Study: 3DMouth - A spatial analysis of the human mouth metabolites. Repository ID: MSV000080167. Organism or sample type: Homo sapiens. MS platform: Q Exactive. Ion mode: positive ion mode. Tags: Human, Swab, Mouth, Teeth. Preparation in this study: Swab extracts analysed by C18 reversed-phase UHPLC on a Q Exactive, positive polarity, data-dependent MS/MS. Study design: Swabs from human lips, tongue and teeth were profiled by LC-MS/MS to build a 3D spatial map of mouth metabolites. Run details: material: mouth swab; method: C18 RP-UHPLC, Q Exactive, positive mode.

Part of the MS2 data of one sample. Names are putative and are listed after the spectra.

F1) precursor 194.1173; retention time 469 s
194.117   100 [precursor] | 135.044   48 [C8H7O2+ loss of C3H9N] | 89.060   6 | 136.049   5 | 110.073   3 | 153.116   3 | 151.100   3 | 95.087   3 [C7H11+ loss of C4H5NO2] | 107.051   3 [C7H7O+ loss of C4H9NO] | 112.088   3 | 136.089   3 | 81.071   2 | 111.093   2 | 149.963   2 | 133.087   2 | 177.165   2
F2) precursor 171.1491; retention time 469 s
171.149   100 [precursor] | 89.071   73 [C3H9N2O+ loss of C6H10] | 155.070   25 | 111.044   19 | 129.055   15 | 113.108   14 [C6H13N2+ loss of C3H6O] | 83.086   14 [C6H11+ loss of C3H8N2O] | 101.060   13 | 83.050   11 [C5H7O+ loss of C4H12N2] | 111.092   9 [C6H11N2+ loss of C3H8O] | 154.134   8 | 97.103   4 | 85.077   4 [C4H9N2+ loss of C5H10O] | 149.942   3 | 148.979   3 | 107.086   3 | 113.072   3
F3) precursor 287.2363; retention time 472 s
287.237   100 [precursor] | 135.080   23 [C9H11O+ loss of C11H20] | 269.226   7 | 109.101   3 [C8H13+ loss of C12H18O] | 81.070   3 [C6H9+] | 136.084   3 | 95.086   3 [C7H11+ loss of C13H20O] | 123.117   2 [C9H15+ loss of C11H16O] | 121.101   2 [C9H13+ loss of C11H18O] | 213.164   2 [C16H21+ loss of C4H10O] | 119.086   2 [C9H11+ loss of C11H20O] | 107.086   2 [C8H11+ loss of C12H20O] | 147.117   2 [C11H15+ loss of C9H16O] | 161.132   2 [C12H17+ loss of C8H14O] | 133.101   2 [C10H13+ loss of C10H18O] | 270.230   2 | 135.117   2 [C10H15+ loss of C10H16O] | 231.173   2 | 173.132   2 [C13H17+ loss of C7H14O] | 175.148   1 | 121.065   1 [C8H9O+ loss of C12H22] | 159.117   1 [C12H15+ loss of C8H16O] | 187.148   1 [C14H19+ loss of C6H12O] | 229.195   1 [C17H25+ loss of C3H6O] | 201.164   1 [C15H21+ loss of C5H10O] | 227.179   1 [C17H23+ loss of C3H8O] | 137.132   1 [C10H17+ loss of C10H14O] | 93.070   1 [C7H9+ loss of C13H22O]
F4) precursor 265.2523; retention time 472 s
265.252   100 [precursor] | 95.086   79 [C7H11+ loss of C11H22O] | 81.070   59 [C6H9+ loss of C12H24O] | 97.102   48 [C7H13+ loss of C11H20O] | 83.086   46 [C6H11+ loss of C12H22O] | 109.101   43 [C8H13+ loss of C10H20O] | 121.101   40 [C9H13+ loss of C9H20O] | 247.241   36 | 135.117   34 [C10H15+ loss of C8H18O] | 220.906   31 | 98.984   25 | 149.132   24 [C11H17+ loss of C7H16O] | 93.070   22 [C7H9+ loss of C11H24O] | 123.118   21 [C9H15+ loss of C9H18O] | 107.086   17 [C8H11+ loss of C10H22O] | 111.117   17 [C8H15+ loss of C10H18O] | 163.150   14 | 137.134   13 [C10H17+ loss of C8H16O] | 151.150   13 | 79.055   11 [C6H7+ loss of C12H26O] | 85.102   11 [C6H13+ loss of C12H20O] | 177.166   10 | 111.082   9 [C7H11O+ loss of C11H22] | 97.066   9 [C6H9O+ loss of C12H24] | 248.250   9 | 225.129   6 | 125.134   5 [C9H17+ loss of C9H16O] | 238.918   4
F5) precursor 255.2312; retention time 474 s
97.102   100 [C7H13+ loss of C9H18O2] | 83.086   94 [C6H11+ loss of C10H20O2] | 95.086   94 [C7H11+ loss of C9H20O2] | 81.070   85 [C6H9+ loss of C10H22O2] | 109.101   74 [C8H13+ loss of C8H18O2] | 219.211   64 [C16H27+ loss of 2 H2O] | 149.132   60 | 135.117   58 [C10H15+ loss of C6H16O2] | 237.221   52 | 195.138   51 | 123.118   47 [C9H15+ loss of C7H16O2] | 121.103   47 [C9H13+ loss of C7H18O2] | 107.087   47 [C8H11+ loss of C8H20O2] | 85.102   42 [C6H13+ loss of C10H18O2] | 139.113   39 | 163.150   39 | 111.082   38 [C7H11O+ loss of C9H20O] | 111.118   33 [C8H15+ loss of C8H16O2] | 137.134   31 [C10H17+ loss of C6H14O2] | 233.903   31 | 93.071   30 [C7H9+ loss of C9H22O2] | 255.235   30 [precursor] | 153.128   22 [C10H17O+ loss of C6H14O] | 97.066   17 [C6H9O+ loss of C10H22O] | 173.134   16 | 88.077   16 | 102.093   15 | 125.097   15 [C8H13O+ loss of C8H18O]
F6) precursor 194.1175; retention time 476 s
194.117   100 [precursor] | 135.044   51 [C8H7O2+ loss of C3H9N] | 89.060   7 | 153.115   6 | 136.047   5 | 112.087   5 | 151.098   5 | 110.073   4 | 111.093   4 | 136.088   4 | 107.050   4 [C7H7O+ loss of C4H9NO] | 111.081   3 [C7H11O+ loss of C4H5NO] | 149.084   3 | 113.965   3 | 83.087   3 [C6H11+ loss of C5H5NO2] | 177.116   3 | 85.077   3 | 109.077   2 | 83.061   2 | 133.087   2
F7) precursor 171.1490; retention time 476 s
171.151   100 [precursor] | 89.071   74 [C3H9N2O+ loss of C6H10] | 155.070   23 | 111.044   22 | 113.108   16 [C6H13N2+ loss of C3H6O] | 129.055   14 | 101.060   14 | 83.086   13 [C6H11+ loss of C3H8N2O] | 83.050   12 [C5H7O+ loss of C4H12N2] | 154.134   9 | 111.092   6 [C6H11N2+ loss of C3H8O] | 149.942   5 | 97.102   5 [C7H13+ loss of C2H6N2O] | 107.087   4 [C8H11+ loss of CH8N2O] | 130.063   4 | 127.077   3 | 148.979   3 | 156.115   3 | 90.075   3 | 81.071   2
F8) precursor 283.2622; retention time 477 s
83.086   100 [C6H11+] | 95.086   98 [C7H11+ loss of C11H24O2] | 97.102   90 [C7H13+ loss of C11H22O2] | 135.117   80 [C10H15+ loss of C8H20O2] | 81.070   76 [C6H9+] | 121.101   75 [C9H13+ loss of C9H22O2] | 247.242   72 | 85.102   58 [C6H13+ loss of C12H22O2] | 149.132   53 [C11H17+ loss of C7H18O2] | 107.086   51 [C8H11+ loss of C10H24O2] | 109.101   49 [C8H13+ loss of C10H22O2] | 163.148   45 | 265.252   43 | 93.070   41 [C7H9+ loss of C11H26O2] | 97.065   39 [C6H9O+ loss of C12H26O] | 111.117   39 [C8H15+ loss of C10H20O2] | 125.096   35 [C8H13O+ loss of C10H22O] | 139.112   34 [C9H15O+ loss of C9H20O] | 177.164   34 | 111.081   32 [C7H11O+ loss of C11H24O] | 153.127   31 [C10H17O+ loss of C8H18O] | 123.117   30 [C9H15+ loss of C9H20O2] | 167.143   23 [C11H19O+ loss of C7H16O] | 248.245   21 | 233.899   20 | 191.180   18 | 137.133   17 [C10H17+ loss of C8H18O2] | 79.055   16 [C6H7+]
F9) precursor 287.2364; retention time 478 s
287.237   100 [precursor] | 135.080   14 [C9H11O+ loss of C11H20] | 269.226   8 | 109.101   5 [C8H13+ loss of C12H18O] | 121.101   4 [C9H13+ loss of C11H18O] | 123.117   3 [C9H15+ loss of C11H16O] | 95.086   3 [C7H11+ loss of C13H20O] | 213.164   2 | 135.118   2 [C10H15+ loss of C10H16O] | 81.070   2 [C6H9+] | 107.086   2 [C8H11+ loss of C12H20O] | 161.132   2 [C12H17+ loss of C8H14O] | 119.086   2 [C9H11+ loss of C11H20O] | 229.195   2 [C17H25+ loss of C3H6O] | 147.117   2 [C11H15+ loss of C9H16O] | 133.101   2 [C10H13+ loss of C10H18O] | 215.179   2 | 173.133   2 [C13H17+ loss of C7H14O] | 270.230   2 | 177.127   2 | 231.174   2 | 159.117   2 [C12H15+ loss of C8H16O] | 227.179   2 [C17H23+ loss of C3H8O] | 137.132   2 [C10H17+ loss of C10H14O] | 165.129   2 | 145.101   2 [C11H13+ loss of C9H18O] | 199.148   2 | 187.148   2
F10) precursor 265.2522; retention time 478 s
265.252   100 [precursor] | 95.086   53 [C7H11+ loss of C11H22O] | 81.070   48 [C6H9+ loss of C12H24O] | 97.102   43 [C7H13+ loss of C11H20O] | 83.086   42 [C6H11+ loss of C12H22O] | 247.242   41 | 109.101   40 [C8H13+ loss of C10H20O] | 121.101   33 [C9H13+ loss of C9H20O] | 220.906   31 | 98.985   29 | 135.117   27 [C10H15+ loss of C8H18O] | 149.133   22 [C11H17+ loss of C7H16O] | 123.117   18 [C9H15+ loss of C9H18O] | 107.086   17 [C8H11+ loss of C10H22O] | 111.117   17 [C8H15+ loss of C10H18O] | 93.071   15 [C7H9+ loss of C11H24O] | 85.102   14 [C6H13+ loss of C12H20O] | 163.150   13 | 137.134   9 [C10H17+ loss of C8H16O] | 177.166   9 | 225.130   9 | 151.149   7 [C11H19+ loss of C7H14O] | 97.066   5 [C6H9O+ loss of C12H24] | 111.082   5 [C7H11O+ loss of C11H22] | 248.248   5 | 238.920   5 | 79.055   4 [C6H7+ loss of C12H26O] | 191.182   4
F11) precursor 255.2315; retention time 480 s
83.086   100 [C6H11+ loss of C10H20O2] | 97.102   81 [C7H13+ loss of C9H18O2] | 81.070   79 [C6H9+ loss of C10H22O2] | 219.211   79 | 95.086   76 [C7H11+ loss of C9H20O2] | 135.117   71 [C10H15+ loss of C6H16O2] | 109.101   57 [C8H13+ loss of C8H18O2] | 121.101   54 [C9H13+ loss of C7H18O2] | 149.133   53 | 107.086   48 [C8H11+ loss of C8H20O2] | 195.138   44 | 163.148   39 | 85.102   37 [C6H13+ loss of C10H18O2] | 93.070   36 [C7H9+ loss of C9H22O2] | 123.117   35 [C9H15+ loss of C7H16O2] | 97.065   34 [C6H9O+ loss of C10H22O] | 237.221   34 | 139.113   30 [C9H15O+ loss of C7H16O] | 111.118   29 [C8H15+ loss of C8H16O2] | 233.903   28 | 125.098   28 | 153.129   25 | 173.135   23 | 111.082   22 [C7H11O+ loss of C9H20O] | 220.217   22 | 255.235   18 [precursor] | 167.145   16 [C11H19O+ loss of C5H12O] | 137.133   14 [C10H17+ loss of C6H14O2]
F12) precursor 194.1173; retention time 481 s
194.117   100 [precursor] | 135.044   49 [C8H7O2+ loss of C3H9N] | 153.113   7 | 89.060   7 | 111.092   6 | 112.087   6 | 151.098   5 | 136.048   5 | 110.073   4 | 136.088   4 | 107.051   3 [C7H7O+ loss of C4H9NO] | 149.963   3 | 109.102   2 [C8H13+ loss of C3H3NO2] | 177.115   2 | 138.104   2 | 85.077   2 | 95.086   2 | 155.977   2 | 81.071   2
F13) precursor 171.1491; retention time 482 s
171.149   100 [precursor] | 89.071   71 [C3H9N2O+ loss of C6H10] | 113.108   22 [C6H13N2+ loss of C3H6O] | 155.070   22 | 111.044   21 | 154.134   15 | 83.086   14 [C6H11+ loss of C3H8N2O] | 129.055   13 | 83.050   12 [C5H7O+ loss of C4H12N2] | 101.060   10 | 111.092   9 [C6H11N2+ loss of C3H8O] | 85.077   7 [C4H9N2+ loss of C5H10O] | 97.102   6 [C7H13+ loss of C2H6N2O] | 113.072   4 [C5H9N2O+ loss of C4H10] | 149.942   4 | 130.062   4 | 148.978   3 | 154.099   3 | 109.102   3 [C8H13+ loss of CH6N2O] | 128.119   3 | 110.072   3
F14) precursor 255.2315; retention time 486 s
83.086   100 [C6H11+ loss of C10H20O2] | 81.070   80 [C6H9+ loss of C10H22O2] | 97.101   72 [C7H13+ loss of C9H18O2] | 95.087   70 [C7H11+ loss of C9H20O2] | 135.117   61 [C10H15+ loss of C6H16O2] | 109.102   46 [C8H13+ loss of C8H18O2] | 233.899   44 | 219.214   41 | 149.134   40 | 121.102   37 [C9H13+ loss of C7H18O2] | 107.087   35 [C8H11+ loss of C8H20O2] | 97.066   31 [C6H9O+ loss of C10H22O] | 173.134   31 | 123.118   30 [C9H15+ loss of C7H16O2] | 85.102   30 [C6H13+ loss of C10H18O2] | 163.150   29 | 93.071   29 [C7H9+ loss of C9H22O2] | 195.140   29 | 237.223   26 [C16H29O+ loss of H2O] | 111.118   24 [C8H15+ loss of C8H16O2] | 153.129   24 [C10H17O+ loss of C6H14O] | 125.097   20 [C8H13O+ loss of C8H18O] | 139.113   15 [C9H15O+ loss of C7H16O] | 111.082   14 [C7H11O+ loss of C9H20O] | 167.145   14 | 133.102   14 [C10H13+ loss of C6H18O2] | 119.087   12 [C9H11+ loss of C7H20O2] | 137.133   11 [C10H17+ loss of C6H14O2]
F15) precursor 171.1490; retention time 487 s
171.149   100 [precursor] | 89.071   76 [C3H9N2O+ loss of C6H10] | 155.070   25 | 111.044   21 | 113.108   17 [C6H13N2+ loss of C3H6O] | 83.086   17 [C6H11+ loss of C3H8N2O] | 129.055   14 | 101.060   12 | 154.134   12 | 111.092   11 [C6H11N2+ loss of C3H8O] | 83.050   11 [C5H7O+ loss of C4H12N2] | 130.063   6 | 97.102   6 [C7H13+ loss of C2H6N2O] | 149.942   5 | 85.077   4 [C4H9N2+ loss of C5H10O]
F16) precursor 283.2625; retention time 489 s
83.086   100 [C6H11+] | 97.102   99 [C7H13+ loss of C11H22O2] | 95.086   97 [C7H11+ loss of C11H24O2] | 81.070   81 [C6H9+] | 135.117   67 [C10H15+ loss of C8H20O2] | 247.242   65 | 121.101   62 [C9H13+ loss of C9H22O2] | 85.102   60 [C6H13+ loss of C12H22O2] | 149.132   59 [C11H17+ loss of C7H18O2] | 109.101   52 [C8H13+ loss of C10H22O2] | 107.086   49 [C8H11+ loss of C10H24O2] | 163.148   46 | 265.252   45 | 139.112   41 [C9H15O+ loss of C9H20O] | 97.065   40 [C6H9O+ loss of C12H26O] | 93.070   40 [C7H9+ loss of C11H26O2] | 261.894   38 | 111.117   38 [C8H15+ loss of C10H20O2] | 125.096   36 [C8H13O+ loss of C10H22O] | 111.081   34 [C7H11O+ loss of C11H24O] | 233.900   33 | 123.117   33 [C9H15+ loss of C9H20O2] | 153.127   30 [C10H17O+ loss of C8H18O] | 167.143   26 [C11H19O+ loss of C7H16O] | 177.164   25 | 191.179   20 | 248.250   20 | 181.158   17
F17) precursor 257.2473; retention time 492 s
257.250   100 [precursor] | 95.086   100 [C7H11+ loss of C9H22O2] | 89.060   94 | 83.086   91 [C6H11+ loss of C10H22O2] | 103.076   84 [C5H11O2+ loss of C11H22] | 109.102   83 [C8H13+ loss of C8H20O2] | 85.102   73 [C6H13+ loss of C10H20O2] | 135.117   69 [C10H15+ loss of C6H18O2] | 149.134   63 | 187.151   61 | 81.071   61 | 140.070   57 | 121.103   57 [C9H13+ loss of C7H20O2] | 97.102   54 [C7H13+ loss of C9H20O2] | 133.103   51 | 123.118   50 [C9H15+ loss of C7H18O2] | 163.150   47 | 107.087   47 [C8H11+ loss of C8H22O2] | 93.071   46 [C7H9+ loss of C9H24O2] | 177.166   46 | 119.087   42 | 175.150   42 | 201.165   35 | 189.165   33 | 87.045   30 [C4H7O2+ loss of C12H26] | 155.072   24 | 173.134   23 | 145.102   22
F18) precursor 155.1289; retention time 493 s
155.129   100 [precursor] | 110.071   52 [C5H8N3+ loss of C2H7N] | 114.103   41 [C5H12N3+ loss of C2H3N] | 112.087   22 [C5H10N3+ loss of C2H5N] | 115.964   14 | 111.092   12 [C6H11N2+ loss of CH4N2] | 98.072   11 [C4H8N3+ loss of C3H7N] | 98.097   11 [C6H12N+ loss of CH3N3] | 113.107   11 [C6H13N2+ loss of CH2N2] | 97.076   8 [C5H9N2+ loss of C2H6N2] | 138.102   6 [C7H12N3+ loss of NH3] | 133.975   6 | 113.964   5 | 139.123   4 | 113.096   4 | 131.974   4 | 96.081   4 [C6H10N+ loss of CH5N3] | 85.077   4 [C4H9N2+ loss of C3H6N2] | 140.083   3 | 95.062   3 [C5H7N2+ loss of C2H8N2] | 113.072   3 | 109.102   3 | 138.068   3 | 99.093   3 [C5H11N2+ loss of C2H4N2] | 109.078   3 [C6H9N2+ loss of CH6N2] | 81.071   2 | 139.088   2 | 137.109   2
F19) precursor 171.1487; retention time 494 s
171.149   100 [precursor] | 89.071   69 [C3H9N2O+ loss of C6H10] | 113.108   25 [C6H13N2+ loss of C3H6O] | 155.070   23 | 111.044   20 | 154.134   17 | 129.054   15 | 83.086   14 [C6H11+ loss of C3H8N2O] | 101.060   12 | 83.050   11 [C5H7O+ loss of C4H12N2] | 111.092   11 [C6H11N2+ loss of C3H8O] | 97.102   7 [C7H13+ loss of C2H6N2O] | 130.061   6 | 85.077   5 [C4H9N2+ loss of C5H10O] | 113.072   5 | 154.099   4 | 112.088   4 | 156.115   4 | 126.104   4 | 110.073   4 | 149.942   4 | 112.077   3 [C6H10NO+ loss of C3H9N] | 86.061   3 [C4H8NO+ loss of C5H11N] | 87.045   3
F20) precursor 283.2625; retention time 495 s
97.102   100 [C7H13+ loss of C11H22O2] | 83.086   98 | 95.086   98 [C7H11+ loss of C11H24O2] | 81.070   74 | 135.117   74 [C10H15+ loss of C8H20O2] | 121.101   67 [C9H13+ loss of C9H22O2] | 247.242   65 [C18H31+ loss of 2 H2O] | 109.101   58 [C8H13+ loss of C10H22O2] | 149.132   58 [C11H17+ loss of C7H18O2] | 85.102   54 | 107.086   51 [C8H11+ loss of C10H24O2] | 265.252   45 | 97.065   42 [C6H9O+ loss of C12H26O] | 93.070   42 | 163.148   40 | 111.117   34 [C8H15+ loss of C10H20O2] | 123.117   34 [C9H15+ loss of C9H20O2] | 233.900   33 | 111.081   33 [C7H11O+ loss of C11H24O] | 139.112   32 [C9H15O+ loss of C9H20O] | 261.895   30 | 153.127   29 [C10H17O+ loss of C8H18O] | 177.164   29 | 125.096   29 [C8H13O+ loss of C10H22O] | 191.179   23 | 167.143   22 [C11H19O+ loss of C7H16O] | 248.245   18 | 79.055   17
F21) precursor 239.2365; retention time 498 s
95.086   100 [C7H11+ loss of C9H20O] | 81.070   59 [C6H9+ loss of C10H22O] | 85.102   58 [C6H13+ loss of C10H18O] | 109.101   46 [C8H13+ loss of C8H18O] | 83.086   42 [C6H11+ loss of C10H20O] | 97.102   22 [C7H13+ loss of C9H18O] | 123.117   14 [C9H15+ loss of C7H16O] | 96.089   10 | 110.106   5 | 111.117   5 [C8H15+ loss of C8H16O] | 82.075   4 | 85.065   4 | 137.132   4 | 86.106   3
F22) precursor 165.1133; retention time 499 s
124.087   100 [C6H10N3+ loss of C2H3N] | 142.967   84 | 125.082   58 [C5H9N4+ loss of C3H4] | 165.113   54 [precursor] | 115.964   34 | 148.087   33 [C8H10N3+ loss of NH3] | 83.061   27 [C4H7N2+ loss of C4H6N2] | 122.071   24 [C6H8N3+ loss of C2H5N] | 107.061   23 [C6H7N2+ loss of C2H6N2] | 109.076   19 [C6H9N2+ loss of C2H4N2] | 150.102   17 | 84.960   15 | 133.975   14 | 111.092   12 [C6H11N2+ loss of C2H2N2] | 97.076   12 [C5H9N2+ loss of C3H4N2] | 125.073   11 | 123.092   11 [C7H11N2+ loss of CH2N2] | 149.071   10 | 123.067   10 [C5H7N4+ loss of C3H6] | 116.972   9 | 138.102   8 [C7H12N3+ loss of HCN] | 98.073   7 [C4H8N3+ loss of C4H5N] | 82.066   6 [C5H8N+ loss of C3H5N3] | 81.046   6 [C4H5N2+ loss of C4H8N2] | 143.969   6 | 95.087   6 | 85.077   5 [C4H9N2+ loss of C4H4N2] | 110.073   5 [C5H8N3+ loss of C3H5N]

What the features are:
F1 (194.1173): Composition C11H16NO2+; not identified further.
F2 (171.1491): Ion C9H19N2O+, likely [M+H]+ of C9H18N2O; structure open.
F3 (287.2363): Composition C20H31O+; not identified further.
F4 (265.2523): Composition C18H33O+; not identified further. Class: Fatty Acyls.
F5 (255.2312): Composition C16H31O2+; not identified further. Class: Fatty Acyls.
F6 (194.1175): Composition C11H16NO2+; not identified further.
F7 (171.1490): Ion C9H19N2O+, likely [M+H]+ of C9H18N2O; structure open.
F8 (283.2622): Composition C18H35O2+; not identified further.
F9 (287.2364): Composition C20H31O+; not identified further.
F10 (265.2522): Composition C18H33O+; not identified further. Class: Fatty Acyls.
F11 (255.2315): Composition C16H31O2+; not identified further. Class: Fatty Acyls.
F12 (194.1173): Composition C11H16NO2+; not identified further.
F13 (171.1491): Ion C9H19N2O+, likely [M+H]+ of C9H18N2O; structure open.
F14 (255.2315): Composition C16H31O2+; not identified further. Class: Fatty Acyls.
F15 (171.1490): Ion C9H19N2O+, likely [M+H]+ of C9H18N2O; structure open.
F16 (283.2625): Composition C18H35O2+; not identified further.
F17 (257.2473): Composition C16H33O2+; not identified further.
Ranked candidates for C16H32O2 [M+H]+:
  Methyl pentadecanoate, CCCCCCCCCCCCCCC(=O)OC: 47%
  none of these: 53%
F18 (155.1289): Composition C7H15N4+; not identified further.
F19 (171.1487): Ion C9H19N2O+, likely [M+H]+ of C9H18N2O; structure open.
F20 (283.2625): [M+H]+ of C18H34O2. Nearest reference: FA 18:1; the fit is partial. Belongs to fatty acid.
F21 (239.2365): Composition C16H31O+; not identified further. Class: Fatty Acyls.
F22 (165.1133): Composition C8H13N4+; not identified further.
